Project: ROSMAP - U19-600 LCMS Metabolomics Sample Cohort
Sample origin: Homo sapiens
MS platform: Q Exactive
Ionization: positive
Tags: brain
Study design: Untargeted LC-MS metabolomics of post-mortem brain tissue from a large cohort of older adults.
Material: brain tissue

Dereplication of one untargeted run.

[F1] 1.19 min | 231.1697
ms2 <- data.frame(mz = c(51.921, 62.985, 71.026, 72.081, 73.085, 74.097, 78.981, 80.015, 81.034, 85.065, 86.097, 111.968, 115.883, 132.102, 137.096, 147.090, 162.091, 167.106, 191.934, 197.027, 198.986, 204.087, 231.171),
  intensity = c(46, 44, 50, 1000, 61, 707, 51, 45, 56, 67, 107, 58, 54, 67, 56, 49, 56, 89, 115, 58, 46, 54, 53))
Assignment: Likely formula C11H22N2O3 ([M+H]+, ion C11H23N2O3+). Class: Carboxylic acids and derivatives.
Fragment ions: 231.171: C11H23N2O3+ precursor; 167.106: C10H15O2+ (CH8N2O lost); 137.096: C9H13O+ (C2H10N2O2 lost); 132.102: C6H14NO2+ (C5H9NO lost); 86.097: C5H12N+; 85.065: C5H9O+; 81.034: C5H5O+; 74.097: C4H12N+; 72.081: C4H10N+

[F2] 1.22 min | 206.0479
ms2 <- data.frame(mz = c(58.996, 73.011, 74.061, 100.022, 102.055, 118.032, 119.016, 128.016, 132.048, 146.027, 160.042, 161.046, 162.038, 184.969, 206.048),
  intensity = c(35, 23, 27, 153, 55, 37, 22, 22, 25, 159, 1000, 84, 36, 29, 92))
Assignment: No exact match. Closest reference: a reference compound, CC(NC(CCS)C(=O)O)C(=O)O ([M+H]+ 208.0638), shifted by -2.0157 (-H2). That gives C7H11NO4S ([M+H]+). The formula is firmer than the structure.
Fragment ions: 206.048: C7H12NO4S+ precursor; 160.042: C6H10NO2S+ (CH2O2 lost); 146.027: C5H8NO2S+ (C2H4O2 lost); 119.016: C4H7O2S+ (C3H5NO2 lost); 102.055: C4H8NO2+; 100.022: C4H6NS+; 58.996: C2H3S+

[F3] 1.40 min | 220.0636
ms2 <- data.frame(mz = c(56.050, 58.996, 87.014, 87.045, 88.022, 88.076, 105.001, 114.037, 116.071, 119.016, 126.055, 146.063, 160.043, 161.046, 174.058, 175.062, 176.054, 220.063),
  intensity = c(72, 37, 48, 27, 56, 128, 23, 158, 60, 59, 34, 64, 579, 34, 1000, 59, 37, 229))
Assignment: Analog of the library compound (CC(NC(CCS)C(=O)O)C(=O)O); mass difference +12.0000, +C. Likely C8H13NO4S, observed as [M+H]+. The formula is firmer than the structure.
Fragment ions: 220.063: C8H14NO4S+ precursor; 174.058: C7H12NO2S+ (CH2O2 lost); 160.043: C6H10NO2S+ (C2H4O2 lost); 119.016: C4H7O2S+; 116.071: C5H10NO2+; 114.037: C5H8NS+; 105.001: C3H5O2S+; 88.022: C3H6NS+; 58.996: C2H3S+

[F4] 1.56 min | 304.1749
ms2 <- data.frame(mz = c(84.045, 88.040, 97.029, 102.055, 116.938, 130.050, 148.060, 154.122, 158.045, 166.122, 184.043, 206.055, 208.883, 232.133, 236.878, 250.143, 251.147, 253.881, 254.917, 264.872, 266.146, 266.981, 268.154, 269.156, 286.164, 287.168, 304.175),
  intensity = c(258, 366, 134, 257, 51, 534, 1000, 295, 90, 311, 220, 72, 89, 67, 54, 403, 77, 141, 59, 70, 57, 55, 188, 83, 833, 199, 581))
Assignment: Likely formula C14H25NO6 ([M+H]+, ion C14H26NO6+).
Fragment ions: 304.175: C14H26NO6+ precursor; 286.164: C14H24NO5+ (H2O lost); 268.154: C14H22NO4+ (2 H2O lost); 250.143: C14H20NO3+ (3 H2O lost); 232.133: C14H18NO2+ (H8O4 lost); 166.122: C10H16NO+; 158.045: C6H8NO4+; 154.122: C9H16NO+; 148.060: C5H10NO4+; 130.050: C5H8NO3+; 102.055: C4H8NO2+; 97.029: C5H5O2+; 88.040: C3H6NO2+; 84.045: C4H6NO+

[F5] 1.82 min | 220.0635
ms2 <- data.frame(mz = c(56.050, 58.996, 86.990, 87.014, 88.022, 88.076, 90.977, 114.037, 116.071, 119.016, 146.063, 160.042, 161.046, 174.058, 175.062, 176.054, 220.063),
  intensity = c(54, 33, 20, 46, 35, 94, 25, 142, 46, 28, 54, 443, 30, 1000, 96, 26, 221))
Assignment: Level 3: related to the [M+H]+ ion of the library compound, CC(NC(CCS)C(=O)O)C(=O)O, with +C (+12.0000 Da). So [M+H]+ of C8H13NO4S. The link is tentative.
Fragment ions: 220.063: C8H14NO4S+ precursor; 174.058: C7H12NO2S+ (CH2O2 lost); 160.042: C6H10NO2S+ (C2H4O2 lost); 119.016: C4H7O2S+; 116.071: C5H10NO2+; 114.037: C5H8NS+; 88.022: C3H6NS+; 86.990: C3H3OS+; 58.996: C2H3S+

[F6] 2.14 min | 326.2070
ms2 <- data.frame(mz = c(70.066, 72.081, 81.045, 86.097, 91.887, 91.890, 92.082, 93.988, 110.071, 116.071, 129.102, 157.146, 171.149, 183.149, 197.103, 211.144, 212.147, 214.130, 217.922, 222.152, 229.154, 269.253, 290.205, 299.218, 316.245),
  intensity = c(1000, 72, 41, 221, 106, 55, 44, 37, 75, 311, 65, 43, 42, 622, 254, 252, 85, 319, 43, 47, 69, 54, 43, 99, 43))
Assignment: Likely formula C16H27N3O4 ([M+H]+, ion C16H28N3O4+). Class: Carboxylic acids and derivatives.
Fragment ions: 229.154: C11H21N2O3+ (C5H7NO lost); 211.144: C11H19N2O2+; 183.149: C10H19N2O+; 171.149: C9H19N2O+; 129.102: C6H13N2O+; 116.071: C5H10NO2+; 110.071: C5H8N3+; 86.097: C5H12N+; 81.045: C4H5N2+; 72.081: C4H10N+; 70.066: C4H8N+
Possible structures for C16H27N3O4 [M+H]+ (probability): Pro-Leu-Pro, CC(C)CC(NC(=O)C1CCCN1)C(=O)N1CCCC1C(=O)O 0.21; Pro-Ile-Pro, CCC(C)C(NC(=O)C1CCCN1)C(=O)N1CCCC1C(=O)O 0.18; not listed 0.61

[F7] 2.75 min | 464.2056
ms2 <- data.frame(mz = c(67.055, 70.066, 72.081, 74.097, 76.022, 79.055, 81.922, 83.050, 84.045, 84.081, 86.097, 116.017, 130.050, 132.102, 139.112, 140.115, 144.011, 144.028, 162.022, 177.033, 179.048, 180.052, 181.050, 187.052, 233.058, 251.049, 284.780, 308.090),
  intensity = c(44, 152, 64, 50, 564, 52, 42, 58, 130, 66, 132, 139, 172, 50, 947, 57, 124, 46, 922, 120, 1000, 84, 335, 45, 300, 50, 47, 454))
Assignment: Likely formula C19H33N3O8S ([M+H]+, ion C19H34N3O8S+). Class: Carboxylic acids and derivatives.
Fragment ions: 308.090: C10H18N3O6S+; 181.050: C9H9O4+; 179.048: C5H11N2O3S+; 162.022: C5H8NO3S+; 144.011: C5H6NO2S+; 139.112: C9H15O+; 132.102: C6H14NO2+; 130.050: C5H8NO3+; 116.017: C4H6NOS+; 86.097: C5H12N+; 84.081: C5H10N+; 84.045: C4H6NO+; 83.050: C5H7O+; 79.055: C6H7+; 76.022: C2H6NS+; 74.097: C4H12N+; 72.081: C4H10N+; 70.066: C4H8N+; 67.055: C5H7+
Possible structures for C19H33N3O8S [M+H]+ (probability): GSHNA, CCCCCC1OC(O)CC1SCC(NC(=O)CCC(N)C(=O)O)C(=O)NCC(=O)O 0.43; 4-hydroxynonenal glutathione, CCCCCC(O)C(CC=O)SCC(NC(=O)CCC(N)C(=O)O)C(=O)NCC(=O)O 0.22; CCCCCC(O)CC=C(O)NC(CCC(=O)NC(CS)C(=O)NCC(=O)O)C(=O)O 0.03; not listed 0.32

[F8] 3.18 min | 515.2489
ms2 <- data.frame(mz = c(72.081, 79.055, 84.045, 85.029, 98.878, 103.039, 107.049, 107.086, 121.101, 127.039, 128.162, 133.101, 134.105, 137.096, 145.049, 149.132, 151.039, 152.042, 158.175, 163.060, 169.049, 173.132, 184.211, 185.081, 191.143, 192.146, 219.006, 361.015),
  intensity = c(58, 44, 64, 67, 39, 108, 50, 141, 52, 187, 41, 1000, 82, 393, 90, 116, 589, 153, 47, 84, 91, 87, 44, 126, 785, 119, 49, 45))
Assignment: Likely formula C25H38O11 ([M+H]+, ion C25H39O11+). Class: Saccharolipids.
Fragment ions: 191.143: C13H19O+; 185.081: C9H13O4+; 173.132: C13H17+; 169.049: C8H9O4+; 163.060: C6H11O5+; 151.039: C8H7O3+; 149.132: C11H17+; 145.049: C6H9O4+; 137.096: C9H13O+; 133.101: C10H13+; 127.039: C6H7O3+; 121.101: C9H13+; 107.086: C8H11+; 107.049: C7H7O+; 103.039: C4H7O3+; 85.029: C4H5O2+; 79.055: C6H7+
Possible structures for C25H38O11 [M+H]+ (probability): CC1=CC(=O)CC(C)(C)C1C=CC(C)OC1OC(CO)C(O)C(OC(=O)CC(C)(O)CC(=O)O)C1O (in silico) 0.08; CC1=CC(=O)CC(C)(C)C1C=CC(C)OC1OC(COC(=O)CC(C)(O)CC(=O)O)C(O)C(O)C1O (in silico) 0.07; not listed 0.85

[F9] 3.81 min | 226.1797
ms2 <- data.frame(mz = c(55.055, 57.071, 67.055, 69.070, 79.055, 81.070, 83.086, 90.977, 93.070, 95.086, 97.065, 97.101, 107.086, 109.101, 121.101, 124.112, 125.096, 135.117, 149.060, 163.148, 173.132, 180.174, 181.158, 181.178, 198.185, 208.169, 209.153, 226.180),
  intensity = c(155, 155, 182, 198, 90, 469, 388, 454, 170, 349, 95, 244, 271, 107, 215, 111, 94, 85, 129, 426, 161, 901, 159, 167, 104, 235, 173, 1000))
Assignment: Ion formula C13H24NO2+; adduct and structure open.
Fragment ions: 226.180: C13H24NO2+ precursor; 209.153: C13H21O2+ (NH3 lost); 208.169: C13H22NO+ (H2O lost); 198.185: C12H24NO+ (CO lost); 181.158: C12H21O+ (CH3NO lost); 180.174: C12H22N+ (CH2O2 lost); 173.132: C13H17+ (2 H2O + NH3 lost); 163.148: C12H19+ (CH5NO2 lost); 135.117: C10H15+ (C3H9NO2 lost); 125.096: C8H13O+; 124.112: C8H14N+; 121.101: C9H13+; 109.101: C8H13+; 107.086: C8H11+; 97.101: C7H13+; 97.065: C6H9O+; 95.086: C7H11+; 93.070: C7H9+; 83.086: C6H11+; 81.070: C6H9+; 79.055: C6H7+; 69.070: C5H9+; 67.055: C5H7+; 57.071: C4H9+; 55.055: C4H7+
Possible structures (probability): 13-amino-13-oxotridecanoic acid, NC(=O)CCCCCCCCCCCC(=O)O as [M+H-H2O]+ (in silico) 0.09; azacyclotetradecane-2,14-dione, O=C1CCCCCCCCCCCC(=O)N1 as [M+H]+ 0.03; 12-(methylamino)-12-oxododecanoic acid, CNC(=O)CCCCCCCCCCC(=O)O as [M+H-H2O]+ 0.03; not listed 0.85

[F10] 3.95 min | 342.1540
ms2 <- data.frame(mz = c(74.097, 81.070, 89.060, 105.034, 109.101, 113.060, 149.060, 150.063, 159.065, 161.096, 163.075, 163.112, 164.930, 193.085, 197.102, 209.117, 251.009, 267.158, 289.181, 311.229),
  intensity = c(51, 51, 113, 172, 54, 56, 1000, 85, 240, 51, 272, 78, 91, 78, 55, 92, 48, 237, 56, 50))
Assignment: Likely formula C16H20O7 ([M+NH4]+, ion C16H24NO7+). Class: Benzene and substituted derivatives.
Fragment ions: 209.117: C12H17O3+; 197.102: C7H17O6+; 193.085: C11H13O3+; 163.112: C11H15O+; 163.075: C10H11O2+; 161.096: C11H13O+; 159.065: C7H11O4+; 149.060: C9H9O2+; 113.060: C6H9O2+; 109.101: C8H13+; 105.034: C7H5O+; 89.060: C4H9O2+; 81.070: C6H9+

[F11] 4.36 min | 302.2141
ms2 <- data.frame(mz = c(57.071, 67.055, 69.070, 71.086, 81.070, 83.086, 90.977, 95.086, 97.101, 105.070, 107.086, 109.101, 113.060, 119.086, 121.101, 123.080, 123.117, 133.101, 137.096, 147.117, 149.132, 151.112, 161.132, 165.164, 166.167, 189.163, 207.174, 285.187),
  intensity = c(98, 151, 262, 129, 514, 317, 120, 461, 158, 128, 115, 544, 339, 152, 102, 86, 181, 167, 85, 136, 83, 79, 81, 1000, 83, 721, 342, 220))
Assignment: Tentative composition C16H32NO2S+.
Fragment ions: 207.174: C14H23O+ (C2H9NOS lost); 189.163: C14H21+; 165.164: C12H21+; 161.132: C12H17+; 151.112: C10H15O+; 149.132: C11H17+; 147.117: C11H15+; 137.096: C9H13O+; 133.101: C10H13+; 123.117: C9H15+; 123.080: C8H11O+; 121.101: C9H13+; 119.086: C9H11+; 113.060: C6H9O2+; 109.101: C8H13+; 107.086: C8H11+; 105.070: C8H9+; 97.101: C7H13+; 95.086: C7H11+; 83.086: C6H11+; 81.070: C6H9+; 71.086: C5H11+; 69.070: C5H9+; 67.055: C5H7+; 57.071: C4H9+

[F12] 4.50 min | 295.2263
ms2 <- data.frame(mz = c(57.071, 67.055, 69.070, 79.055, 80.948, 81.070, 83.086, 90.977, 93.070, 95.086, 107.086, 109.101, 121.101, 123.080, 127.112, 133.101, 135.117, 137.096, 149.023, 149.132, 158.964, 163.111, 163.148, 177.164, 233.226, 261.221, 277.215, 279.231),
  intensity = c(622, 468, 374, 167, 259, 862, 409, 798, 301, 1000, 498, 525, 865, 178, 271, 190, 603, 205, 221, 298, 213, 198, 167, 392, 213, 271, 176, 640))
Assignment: Level 3: related to the [M+H-H2O]+ ion of 8-hydroxy-8-(3-octyloxiran-2-yl)octanoic acid, CCCCCCCCC1OC1C(O)CCCCCCC(=O)O, with -H2 (-2.0157 Da). Ion formula C18H31O3+. The formula is firmer than the structure.
Fragment ions: 233.226: C17H29+ (CH2O3 lost); 163.111: C11H15O+; 149.132: C11H17+; 135.117: C10H15+; 133.101: C10H13+; 123.080: C8H11O+; 121.101: C9H13+; 109.101: C8H13+; 107.086: C8H11+; 95.086: C7H11+; 93.070: C7H9+; 83.086: C6H11+; 81.070: C6H9+; 79.055: C6H7+; 69.070: C5H9+; 67.055: C5H7+; 57.071: C4H9+

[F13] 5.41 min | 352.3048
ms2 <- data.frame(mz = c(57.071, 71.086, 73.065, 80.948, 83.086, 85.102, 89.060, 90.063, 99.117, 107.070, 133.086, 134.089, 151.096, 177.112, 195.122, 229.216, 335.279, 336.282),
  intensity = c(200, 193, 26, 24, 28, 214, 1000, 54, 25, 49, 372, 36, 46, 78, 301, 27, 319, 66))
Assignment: Likely formula C18H38O5 ([M+NH4]+, ion C18H42NO5+). Class: Organooxygen compounds.
Fragment ions: 335.279: C18H39O5+ (NH3 lost); 195.122: C8H19O5+; 151.096: C6H15O4+; 107.070: C4H11O3+; 85.102: C6H13+; 71.086: C5H11+; 57.071: C4H9+
Possible structures for C18H38O5 [M+NH4]+ (probability): 2-[2-[2-(2-decoxyethoxy)ethoxy]ethoxy]ethanol, CCCCCCCCCCOCCOCCOCCOCCO 0.37; 2-[2-[2-[2-(8-methylnonoxy)ethoxy]ethoxy]ethoxy]ethanol, CC(C)CCCCCCCOCCOCCOCCOCCO 0.05; not listed 0.58

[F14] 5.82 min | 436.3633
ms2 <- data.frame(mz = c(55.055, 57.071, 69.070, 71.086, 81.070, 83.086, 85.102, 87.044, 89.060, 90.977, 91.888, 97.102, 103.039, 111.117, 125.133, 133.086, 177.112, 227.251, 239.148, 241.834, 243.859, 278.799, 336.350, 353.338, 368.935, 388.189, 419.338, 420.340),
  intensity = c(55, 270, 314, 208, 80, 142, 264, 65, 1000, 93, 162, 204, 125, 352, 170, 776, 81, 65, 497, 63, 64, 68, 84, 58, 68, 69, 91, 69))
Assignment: Likely formula C23H46O6 ([M+NH4]+, ion C23H50NO6+). Class: Organooxygen compounds.
Fragment ions: 419.338: C23H47O6+ (NH3 lost); 239.148: C10H23O6+; 125.133: C9H17+; 111.117: C8H15+; 103.039: C4H7O3+; 97.102: C7H13+; 87.044: C4H7O2+; 85.102: C6H13+; 83.086: C6H11+; 81.070: C6H9+; 71.086: C5H11+; 69.070: C5H9+; 57.071: C4H9+; 55.055: C4H7+
Possible structures for C23H46O6 [M+NH4]+ (probability): CCCCCCCCCCCC1COCCOCCOCCOCCOCCO1 (in silico) 0.07; CCCCCCCCCCCC=COCCOCCOCCOCCOCCO (in silico) 0.05; not listed 0.88
